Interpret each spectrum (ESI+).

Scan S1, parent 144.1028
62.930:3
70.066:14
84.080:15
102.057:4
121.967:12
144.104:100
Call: The ion is C7H14NO2+. Retention time: 511 s.
Fragment ions: 70.066 C4H8N+ | 84.080 C5H10N+ | 144.104 C7H14NO2+ precursor

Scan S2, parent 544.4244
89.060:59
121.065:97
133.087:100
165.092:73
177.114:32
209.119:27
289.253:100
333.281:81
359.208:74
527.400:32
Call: C30H58NO7+; most likely C30H54O7 as [M+NH4]+. No structure assigned. Retention time: 488 s.
Fragment ions: 121.065 C8H9O+ | 165.092 C10H13O2+ | 209.119 C12H17O3+ | 289.253 C20H33O+ | 359.208 C18H31O7+ | 527.400 C30H55O7+
Ranked candidates for C30H54O7 [M+NH4]+: CCCCCCCCCCCCc1ccc(OCCOCCOCCOCCOCCOCCO)cc1 (in silico) 16% | something else 84%

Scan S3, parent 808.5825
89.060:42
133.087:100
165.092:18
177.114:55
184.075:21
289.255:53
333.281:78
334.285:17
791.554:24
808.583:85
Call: C42H82NO13+; most likely C42H78O13 as [M+NH4]+. No structure assigned. Retention time: 478 s.
Fragment ions: 89.060 C4H9O2+ | 133.087 C6H13O3+ | 165.092 C10H13O2+ | 177.114 C8H17O4+ | 184.075 C9H12O4+• | 289.255 C20H33O+ | 333.281 C22H37O2+ | 791.554 C42H79O13+ | 808.583 C42H82NO13+ precursor

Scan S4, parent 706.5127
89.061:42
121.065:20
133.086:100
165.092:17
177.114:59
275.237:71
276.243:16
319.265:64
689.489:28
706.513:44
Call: C37H72NO11+; most likely C37H68O11 as [M+NH4]+. No structure assigned. Retention time: 466 s.
Fragment ions: 121.065 C8H9O+ | 165.092 C10H13O2+ | 275.237 C19H31O+ | 319.265 C21H35O2+ | 689.489 C37H69O11+ | 706.513 C37H72NO11+ precursor
Ranked candidates for C37H68O11 [M+NH4]+: CCCCCCCCCCCc1ccc(OCCOCCOCCOCCOCCOCCOCCOCCOCCOCCO)cc1 (in silico) 15% | something else 85%

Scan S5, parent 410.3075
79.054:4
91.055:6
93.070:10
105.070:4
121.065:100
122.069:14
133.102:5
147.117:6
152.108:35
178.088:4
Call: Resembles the [M+H]+ spectrum of FA 18:4 amide of tyramine (m/z 396.2897); the precursor differs by +CH2. Ion C27H40NO2+, neutral C27H39NO2. Probably one more CH2 (methylated form or homolog); the site is not known. The link is tentative. Retention time: 467 s.
Fragment ions: 79.054 C6H7+ | 91.055 C7H7+ | 93.070 C7H9+ | 105.070 C8H9+ | 121.065 C8H9O+ | 133.102 C10H13+ | 147.117 C11H15+ | 152.108 C9H14NO+

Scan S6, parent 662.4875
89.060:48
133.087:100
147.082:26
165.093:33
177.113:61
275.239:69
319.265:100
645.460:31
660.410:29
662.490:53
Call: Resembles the [M+NH4]+ spectrum of Nonoxynol-9 (CCCCCCCCCc1ccc(OCCOCCOCCOCCOCCOCCOCCOCCOCCO)cc1, m/z 634.4525); the precursor differs by +C2H4. Likely C35H64O10, observed as [M+NH4]+. The formula is firmer than the structure. Retention time: 467 s.
Fragment ions: 147.082 C10H11O+ | 275.239 C19H31O+ | 319.265 C21H35O2+ | 645.460 C35H65O10+ | 662.490 C35H68NO10+ precursor

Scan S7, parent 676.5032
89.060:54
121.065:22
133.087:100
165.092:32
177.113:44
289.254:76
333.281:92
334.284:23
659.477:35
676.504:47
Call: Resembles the [M+NH4]+ spectrum of Nonoxynol-9 (CCCCCCCCCc1ccc(OCCOCCOCCOCCOCCOCCOCCOCCOCCO)cc1, m/z 634.4525); the precursor differs by +C3H6. Ion C36H70NO10+, neutral C36H66O10. Treat the relationship as a lead only. Retention time: 482 s.
Fragment ions: 121.065 C8H9O+ | 165.092 C10H13O2+ | 289.254 C20H33O+ | 333.281 C22H37O2+ | 659.477 C36H67O10+ | 676.504 C36H70NO10+ precursor

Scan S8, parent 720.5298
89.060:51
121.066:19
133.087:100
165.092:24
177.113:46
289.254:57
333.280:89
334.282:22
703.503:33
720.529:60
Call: C38H74NO11+; most likely C38H70O11 as [M+NH4]+. No structure assigned. Retention time: 479 s.
Fragment ions: 121.066 C8H9O+ | 165.092 C10H13O2+ | 289.254 C20H33O+ | 333.280 C22H37O2+ | 703.503 C38H71O11+ | 720.529 C38H74NO11+ precursor
Ranked candidates for C38H70O11 [M+NH4]+: CCCCCCCCCCCCc1ccc(OCCOCCOCCOCCOCCOCCOCCOCCOCCOCCO)cc1 (in silico) 15% | something else 85%

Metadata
Source given for the study: food metagenome
MS platform: maXis
Preparation in this study: Foods extracted in ethanol; C18 reversed-phase UHPLC on a Bruker maXis Impact, positive polarity LC-MS/MS.
Material: food
Method: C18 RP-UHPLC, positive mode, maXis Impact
Dose: 1x dilution
Extract: ethanol
Project: FOOD Project - Plate 1
